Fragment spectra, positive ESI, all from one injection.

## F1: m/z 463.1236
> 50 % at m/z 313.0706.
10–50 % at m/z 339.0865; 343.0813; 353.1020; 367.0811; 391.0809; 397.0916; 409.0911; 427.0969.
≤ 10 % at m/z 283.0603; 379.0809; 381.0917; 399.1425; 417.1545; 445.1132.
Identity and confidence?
The ion is C22H23O11+. Class: Flavonoids. Elutes at 4.3 min.
Annotated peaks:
445.1132 C22H21O10+ (H2O lost)
409.0911 C22H17O8+ (3 H2O lost)
397.0916 C21H17O8+ (CH6O3 lost)
391.0809 C22H15O7+ (H8O4 lost)
379.0809 C21H15O7+ (CH8O4 lost)
367.0811 C20H15O7+ (C2H8O4 lost)
353.1020 C20H17O6+
343.0813 C18H15O7+
339.0865 C19H15O6+
313.0706 C17H13O6+

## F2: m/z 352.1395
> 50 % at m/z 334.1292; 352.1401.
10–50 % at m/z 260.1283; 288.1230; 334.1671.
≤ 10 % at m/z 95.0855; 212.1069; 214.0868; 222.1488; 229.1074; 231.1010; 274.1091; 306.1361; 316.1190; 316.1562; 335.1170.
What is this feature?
The ion is C17H22NO7+. Elutes at 3.8 min.
Annotated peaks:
352.1401 C17H22NO7+ precursor
334.1292 C17H20NO6+ (H2O lost)
288.1230 C16H18NO4+ (CH2O2 + H2O lost)
260.1283 C15H18NO3+ (C2H4O4 lost)
229.1074 C11H17O5+

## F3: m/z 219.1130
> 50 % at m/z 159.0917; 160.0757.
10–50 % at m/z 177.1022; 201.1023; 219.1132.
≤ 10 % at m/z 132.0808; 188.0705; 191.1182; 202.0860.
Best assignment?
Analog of C5:0 Serotonin (CCCCC(=O)NCCc1c[nH]c2ccc(O)cc12); mass difference -42.0470, -C3H6. That gives C12H14N2O2 ([M+H]+). Treat the relationship as a lead only. Elutes at 4.0 min.
Annotated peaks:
219.1132 C12H15N2O2+ precursor
202.0860 C12H12NO2+ (NH3 lost)
201.1023 C12H13N2O+ (H2O lost)
177.1022 C10H13N2O+ (C2H2O lost)
160.0757 C10H10NO+ (C2H5NO lost)
159.0917 C10H11N2+ (C2H4O2 lost)
132.0808 C9H10N+ (C3H5NO2 lost)

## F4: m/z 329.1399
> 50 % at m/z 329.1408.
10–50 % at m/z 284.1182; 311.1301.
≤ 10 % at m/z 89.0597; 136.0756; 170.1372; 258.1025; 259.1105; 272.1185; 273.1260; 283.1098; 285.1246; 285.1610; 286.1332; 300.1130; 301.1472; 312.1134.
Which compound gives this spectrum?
The ion is C20H17N4O+. Elutes at 4.0 min.
Annotated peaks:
329.1408 C20H17N4O+ precursor
312.1134 C20H14N3O+ (NH3 lost)
311.1301 C20H15N4+ (H2O lost)
300.1130 C19H14N3O+ (CH3N lost)
286.1332 C19H16N3+ (HNCO lost)
284.1182 C19H14N3+ (CH3NO lost)
273.1260 C18H15N3+•
272.1185 C18H14N3+ (C2H3NO lost)
259.1105 C17H13N3+•
258.1025 C17H12N3+ (C3H5NO lost)
136.0756 C8H10NO+

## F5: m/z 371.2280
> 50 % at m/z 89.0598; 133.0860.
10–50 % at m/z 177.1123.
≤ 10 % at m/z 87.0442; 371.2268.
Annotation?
[M+H]+ of C16H34O9: Octaethylene glycol, OCCOCCOCCOCCOCCOCCOCCOCCO. Class: Organooxygen compounds. Elutes at 3.6 min.
Chance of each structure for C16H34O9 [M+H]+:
Octaethylene glycol, OCCOCCOCCOCCOCCOCCOCCOCCO 0.92
none of these 0.08
Annotated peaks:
371.2268 C16H35O9+ precursor
177.1123 C8H17O4+
133.0860 C6H13O3+
89.0598 C4H9O2+
87.0442 C4H7O2+

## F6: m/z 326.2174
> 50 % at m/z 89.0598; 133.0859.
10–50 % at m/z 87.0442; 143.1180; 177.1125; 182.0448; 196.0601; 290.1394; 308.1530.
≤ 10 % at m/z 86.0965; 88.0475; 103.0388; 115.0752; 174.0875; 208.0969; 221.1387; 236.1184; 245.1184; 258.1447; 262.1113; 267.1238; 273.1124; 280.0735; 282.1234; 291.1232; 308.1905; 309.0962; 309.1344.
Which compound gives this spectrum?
Likely formula C14H28O7 ([M+NH4]+, ion C14H32NO7+). Elutes at 4.1 min.
Chance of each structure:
21-Crown-7, C1COCCOCCOCCOCCOCCOCCO1 as [M+NH4]+ 0.18
C=COCCOCCOCCOCCOCCOCCO as [M+NH4]+ 0.10
NCCOCCOCCOCCOCCOCCOCCO as [M+H]+ 0.04
none of these 0.68
Annotated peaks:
177.1125 C8H17O4+
133.0859 C6H13O3+
115.0752 C6H11O2+
89.0598 C4H9O2+
87.0442 C4H7O2+

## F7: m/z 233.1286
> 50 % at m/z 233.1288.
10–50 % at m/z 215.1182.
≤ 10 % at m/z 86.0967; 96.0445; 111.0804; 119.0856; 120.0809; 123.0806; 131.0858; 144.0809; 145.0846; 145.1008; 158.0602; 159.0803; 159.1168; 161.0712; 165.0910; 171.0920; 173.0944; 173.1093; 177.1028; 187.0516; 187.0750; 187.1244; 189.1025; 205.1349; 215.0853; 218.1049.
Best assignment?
Likely formula C13H16N2O2 ([M+H]+, ion C13H17N2O2+). Elutes at 4.2 min.
Annotated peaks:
233.1288 C13H17N2O2+ precursor
215.1182 C13H15N2O+ (H2O lost)
189.1025 C11H13N2O+ (C2H4O lost)
187.0750 C12H11O2+ (CH6N2 lost)
177.1028 C10H13N2O+ (C3H4O lost)
171.0920 C11H11N2+ (C2H6O2 lost)
165.0910 C10H13O2+ (C3H4N2 lost)
161.0712 C9H9N2O+ (C4H8O lost)
159.1168 C12H15+ (CH2N2O2 lost)
159.0803 C11H11O+ (C2H6N2O lost)
158.0602 C10H8NO+ (C3H9NO lost)
145.1008 C11H13+ (C2H4N2O2 lost)
144.0809 C10H10N+ (C3H7NO2 lost)
131.0858 C10H11+
123.0806 C8H11O+
120.0809 C8H10N+
119.0856 C9H11+
111.0804 C7H11O+
96.0445 C5H6NO+
86.0967 C5H12N+

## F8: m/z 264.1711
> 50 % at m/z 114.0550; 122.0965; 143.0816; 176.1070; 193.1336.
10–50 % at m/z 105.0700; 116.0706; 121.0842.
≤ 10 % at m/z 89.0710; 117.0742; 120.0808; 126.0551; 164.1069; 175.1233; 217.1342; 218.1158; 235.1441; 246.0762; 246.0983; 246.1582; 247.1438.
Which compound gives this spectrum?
No confident match or formula. Elutes at 3.8 min.

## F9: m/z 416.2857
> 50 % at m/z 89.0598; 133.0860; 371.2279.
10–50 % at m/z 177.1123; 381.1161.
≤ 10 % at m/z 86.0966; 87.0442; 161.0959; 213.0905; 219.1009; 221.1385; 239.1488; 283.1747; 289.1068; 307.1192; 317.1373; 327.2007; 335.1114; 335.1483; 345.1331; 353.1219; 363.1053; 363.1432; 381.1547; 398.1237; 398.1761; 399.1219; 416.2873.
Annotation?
Likely formula C18H38O9 ([M+NH4]+, ion C18H42NO9+). Class: Organooxygen compounds. Elutes at 3.6 min.
Annotated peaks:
416.2873 C18H42NO9+ precursor
371.2279 C16H35O9+ (C2H7N lost)
283.1747 C12H27O7+
221.1385 C10H21O5+
177.1123 C8H17O4+
133.0860 C6H13O3+
89.0598 C4H9O2+
87.0442 C4H7O2+

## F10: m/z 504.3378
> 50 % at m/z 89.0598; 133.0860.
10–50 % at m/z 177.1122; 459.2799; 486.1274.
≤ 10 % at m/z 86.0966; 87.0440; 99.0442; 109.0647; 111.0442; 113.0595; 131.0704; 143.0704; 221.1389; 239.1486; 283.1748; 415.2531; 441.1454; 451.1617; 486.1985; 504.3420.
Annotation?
Likely formula C22H46O11 ([M+NH4]+, ion C22H50NO11+). Class: Organooxygen compounds. Elutes at 4.1 min.
Chance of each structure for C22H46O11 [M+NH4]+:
CCOCCOCCOCCOCCOCCOCCOCCOCCOCCOCCO 0.57
OCCOCCOCCOCCOCCCCOCCOCCOCCOCCOCCO 0.03
none of these 0.40
Annotated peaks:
504.3420 C22H50NO11+ precursor
459.2799 C20H43O11+ (C2H7N lost)
415.2531 C18H39O10+ (C4H11NO lost)
283.1748 C12H27O7+
221.1389 C10H21O5+
177.1122 C8H17O4+
133.0860 C6H13O3+
131.0704 C6H11O3+
109.0647 C7H9O+
89.0598 C4H9O2+
87.0440 C4H7O2+

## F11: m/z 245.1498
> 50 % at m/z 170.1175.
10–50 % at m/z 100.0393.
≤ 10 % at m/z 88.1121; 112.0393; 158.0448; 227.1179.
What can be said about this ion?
Likely formula C11H20N2O4 ([M+H]+, ion C11H21N2O4+). Class: Carboxylic acids and derivatives. Elutes at 4.2 min.
Chance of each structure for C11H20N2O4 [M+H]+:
2-[[4-(3-methylbutylamino)-4-oxobutanoyl]amino]acetic acid, CC(C)CCNC(=O)CCC(=O)NCC(=O)O 0.43
2-[[4-oxo-4-(pentylamino)butanoyl]amino]acetic acid, CCCCCNC(=O)CCC(=O)NCC(=O)O 0.32
none of these 0.25
Annotated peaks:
170.1175 C9H16NO2+ (C2H5NO2 lost)
158.0448 C6H8NO4+ (C5H13N lost)
112.0393 C5H6NO2+
100.0393 C4H6NO2+
88.1121 C5H14N+

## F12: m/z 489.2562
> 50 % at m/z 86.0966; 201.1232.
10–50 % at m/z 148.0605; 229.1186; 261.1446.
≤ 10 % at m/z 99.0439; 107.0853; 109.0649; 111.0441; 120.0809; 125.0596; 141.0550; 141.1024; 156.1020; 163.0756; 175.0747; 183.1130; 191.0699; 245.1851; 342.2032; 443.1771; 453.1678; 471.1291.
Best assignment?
Likely formula C21H36N4O9 ([M+H]+, ion C21H37N4O9+). Class: Polypeptides. Elutes at 3.7 min.
Annotated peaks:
342.2032 C16H28N3O5+
261.1446 C11H21N2O5+
229.1186 C10H17N2O4+
201.1232 C9H17N2O3+
183.1130 C9H15N2O2+
156.1020 C8H14NO2+
148.0605 C5H10NO4+
99.0439 C5H7O2+
86.0966 C5H12N+

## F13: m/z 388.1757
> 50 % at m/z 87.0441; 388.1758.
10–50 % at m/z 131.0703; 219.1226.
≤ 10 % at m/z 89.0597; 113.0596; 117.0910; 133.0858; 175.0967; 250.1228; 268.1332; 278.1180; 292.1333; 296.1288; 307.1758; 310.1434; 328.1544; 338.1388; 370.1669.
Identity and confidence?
The ion is C21H26NO6+. Elutes at 4.3 min.
Annotated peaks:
388.1758 C21H26NO6+ precursor
338.1388 C20H20NO4+ (CH6O2 lost)
328.1544 C19H22NO4+ (C2H4O2 lost)
268.1332 C17H18NO2+
250.1228 C17H16NO+
219.1226 C10H19O5+
175.0967 C8H15O4+
131.0703 C6H11O3+
113.0596 C6H9O2+
87.0441 C4H7O2+

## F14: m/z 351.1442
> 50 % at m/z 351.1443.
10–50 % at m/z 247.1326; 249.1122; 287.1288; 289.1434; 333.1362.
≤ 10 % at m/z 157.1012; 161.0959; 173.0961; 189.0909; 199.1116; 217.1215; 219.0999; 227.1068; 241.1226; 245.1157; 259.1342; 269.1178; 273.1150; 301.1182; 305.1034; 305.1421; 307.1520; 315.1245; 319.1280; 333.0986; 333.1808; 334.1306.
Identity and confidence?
Likely formula C18H22O7 ([M+H]+, ion C18H23O7+). Elutes at 4.2 min.
Chance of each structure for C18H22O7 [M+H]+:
CCc1oc(=O)cc2c1CC1OC(=O)C3(C)C(O)C(O)C(O)C2(C)C13 0.10
CC(C)c1oc(=O)cc2c1C(O)C1OC(=O)C3CC(O)C(O)C2(C)C31 0.07
none of these 0.83
Annotated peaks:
351.1443 C18H23O7+ precursor
289.1434 C17H21O4+ (CH2O3 lost)
269.1178 C17H17O3+ (CH6O4 lost)
249.1122 C14H17O4+
247.1326 C15H19O3+
241.1226 C16H17O2+
227.1068 C15H15O2+
217.1215 C14H17O2+
199.1116 C14H15O+
189.0909 C12H13O2+
173.0961 C12H13O+
161.0959 C11H13O+
157.1012 C12H13+

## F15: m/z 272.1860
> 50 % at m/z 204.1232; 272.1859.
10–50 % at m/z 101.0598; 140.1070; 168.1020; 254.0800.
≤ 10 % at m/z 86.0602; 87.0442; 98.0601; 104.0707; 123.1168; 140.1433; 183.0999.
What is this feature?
Tentative composition C14H26NO4+. Elutes at 3.7 min.
Annotated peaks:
272.1859 C14H26NO4+ precursor
204.1232 C9H18NO4+ (C5H8 lost)
168.1020 C9H14NO2+
140.1070 C8H14NO+
123.1168 C9H15+
104.0707 C4H10NO2+
101.0598 C5H9O2+
98.0601 C5H8NO+
87.0442 C4H7O2+
86.0602 C4H8NO+

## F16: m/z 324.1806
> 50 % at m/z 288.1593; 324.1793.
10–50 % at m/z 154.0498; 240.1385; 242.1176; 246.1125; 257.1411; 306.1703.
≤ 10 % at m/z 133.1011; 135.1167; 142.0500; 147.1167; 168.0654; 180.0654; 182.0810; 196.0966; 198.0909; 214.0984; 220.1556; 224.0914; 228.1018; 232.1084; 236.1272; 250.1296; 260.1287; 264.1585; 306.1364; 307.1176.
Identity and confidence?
Likely formula C17H25NO5 ([M+H]+, ion C17H26NO5+). Elutes at 4.5 min.
Annotated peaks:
324.1793 C17H26NO5+ precursor
306.1703 C17H24NO4+ (H2O lost)
288.1593 C17H22NO3+ (2 H2O lost)
264.1585 C15H22NO3+ (C2H4O2 lost)
260.1287 C15H18NO3+ (C2H8O2 lost)
257.1411 C16H19NO2+•
246.1125 C14H16NO3+ (C3H10O2 lost)
242.1176 C15H16NO2+ (C2H10O3 lost)
240.1385 C16H18NO+ (CH8O4 lost)
236.1272 C13H18NO3+ (C4H8O2 lost)
228.1018 C14H14NO2+ (C3H12O3 lost)
224.0914 C11H14NO4+
196.0966 C10H14NO3+
182.0810 C9H12NO3+
168.0654 C8H10NO3+
154.0498 C7H8NO3+
147.1167 C11H15+
135.1167 C10H15+
133.1011 C10H13+

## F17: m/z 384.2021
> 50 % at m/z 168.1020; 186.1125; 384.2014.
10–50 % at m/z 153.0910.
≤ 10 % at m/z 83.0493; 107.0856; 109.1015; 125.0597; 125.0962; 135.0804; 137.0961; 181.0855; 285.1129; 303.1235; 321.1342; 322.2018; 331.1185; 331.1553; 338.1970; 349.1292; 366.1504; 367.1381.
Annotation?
Likely formula C19H29NO7 ([M+H]+, ion C19H30NO7+). Elutes at 3.9 min.
Annotated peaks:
384.2014 C19H30NO7+ precursor
338.1970 C18H28NO5+ (CH2O2 lost)
321.1342 C17H21O6+ (C2H9NO lost)
303.1235 C17H19O5+ (C2H11NO2 lost)
186.1125 C9H16NO3+
181.0855 C10H13O3+
168.1020 C9H14NO2+
153.0910 C9H13O2+
135.0804 C9H11O+
125.0962 C8H13O+
125.0597 C7H9O2+
107.0856 C8H11+

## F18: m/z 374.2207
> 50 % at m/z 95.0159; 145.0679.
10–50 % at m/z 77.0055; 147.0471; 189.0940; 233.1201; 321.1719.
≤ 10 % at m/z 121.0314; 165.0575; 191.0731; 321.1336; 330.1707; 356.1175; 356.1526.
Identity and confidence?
Unassigned. Elutes at 3.9 min.

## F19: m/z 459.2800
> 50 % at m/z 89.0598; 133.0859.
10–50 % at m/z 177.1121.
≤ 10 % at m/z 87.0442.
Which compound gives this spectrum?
The ion is C20H43O11+. Class: Organooxygen compounds. Elutes at 4.1 min.
Annotated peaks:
177.1121 C8H17O4+
133.0859 C6H13O3+
89.0598 C4H9O2+
87.0442 C4H7O2+

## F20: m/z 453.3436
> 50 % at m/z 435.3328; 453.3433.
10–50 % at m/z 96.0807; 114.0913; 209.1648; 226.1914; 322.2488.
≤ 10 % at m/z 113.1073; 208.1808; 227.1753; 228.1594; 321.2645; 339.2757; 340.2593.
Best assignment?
The ion is C24H45N4O4+. Class: Lactams. Elutes at 4.4 min.
Annotated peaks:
453.3433 C24H45N4O4+ precursor
435.3328 C24H43N4O3+ (H2O lost)
340.2593 C18H34N3O3+
339.2757 C18H35N4O2+
322.2488 C18H32N3O2+
228.1594 C12H22NO3+
227.1753 C12H23N2O2+
226.1914 C12H24N3O+
209.1648 C12H21N2O+
114.0913 C6H12NO+
113.1073 C6H13N2+
96.0807 C6H10N+

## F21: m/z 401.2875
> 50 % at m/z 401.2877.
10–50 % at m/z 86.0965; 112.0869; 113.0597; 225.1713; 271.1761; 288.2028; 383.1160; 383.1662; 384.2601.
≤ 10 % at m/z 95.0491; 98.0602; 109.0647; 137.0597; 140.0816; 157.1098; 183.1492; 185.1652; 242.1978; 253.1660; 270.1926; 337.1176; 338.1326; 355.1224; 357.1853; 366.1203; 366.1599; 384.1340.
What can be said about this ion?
Likely formula C18H36N6O4 ([M+H]+, ion C18H37N6O4+). Elutes at 3.9 min.
Chance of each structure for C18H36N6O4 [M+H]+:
Ile-Arg-Ile, CCC(C)C(N)C(=O)NC(CCCN=C(N)N)C(=O)NC(C(=O)O)C(C)CC 0.29
Ile-Arg-Leu, CCC(C)C(N)C(=O)NC(CCCN=C(N)N)C(=O)NC(CC(C)C)C(=O)O 0.14
Leu-Arg-Leu, CC(C)CC(N)C(=O)NC(CCCN=C(N)N)C(=O)NC(CC(C)C)C(=O)O 0.06
Leu-Arg-Ile, CCC(C)C(NC(=O)C(CCCN=C(N)N)NC(=O)C(N)CC(C)C)C(=O)O 0.06
none of these 0.45
Annotated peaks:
401.2877 C18H37N6O4+ precursor
384.2601 C18H34N5O4+ (NH3 lost)
288.2028 C12H26N5O3+
271.1761 C12H23N4O3+
270.1926 C12H24N5O2+
253.1660 C12H21N4O2+
242.1978 C11H24N5O+
225.1713 C11H21N4O+
185.1652 C10H21N2O+
183.1492 C10H19N2O+
140.0816 C6H10N3O+
137.0597 C8H9O2+
113.0597 C6H9O2+
112.0869 C5H10N3+
109.0647 C7H9O+
98.0602 C5H8NO+
95.0491 C6H7O+
86.0965 C5H12N+

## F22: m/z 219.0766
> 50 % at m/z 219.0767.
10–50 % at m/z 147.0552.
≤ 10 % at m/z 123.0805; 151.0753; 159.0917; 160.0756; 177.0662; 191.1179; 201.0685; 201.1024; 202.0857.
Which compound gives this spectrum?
Likely formula C11H10N2O3 ([M+H]+, ion C11H11N2O3+). Elutes at 4.3 min.
Chance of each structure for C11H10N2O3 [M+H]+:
O=C(O)CCn1cnc2ccccc2c1=O 0.10
none of these 0.90
Annotated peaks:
219.0767 C11H11N2O3+ precursor
160.0756 C10H10NO+ (CHNO2 lost)
151.0753 C9H11O2+ (C2N2O lost)
147.0552 C8H7N2O+ (C3H4O2 lost)
123.0805 C8H11O+ (C3N2O2 lost)

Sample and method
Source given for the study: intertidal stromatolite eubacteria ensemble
MS platform: Q Exactive
This injection: material: pool water (dissolved organic matter); setting: stromatolite barrage pool; extract: methanol (100%); method: C18 reverse phase, positive ESI, Q Exactive; site: S4
Title: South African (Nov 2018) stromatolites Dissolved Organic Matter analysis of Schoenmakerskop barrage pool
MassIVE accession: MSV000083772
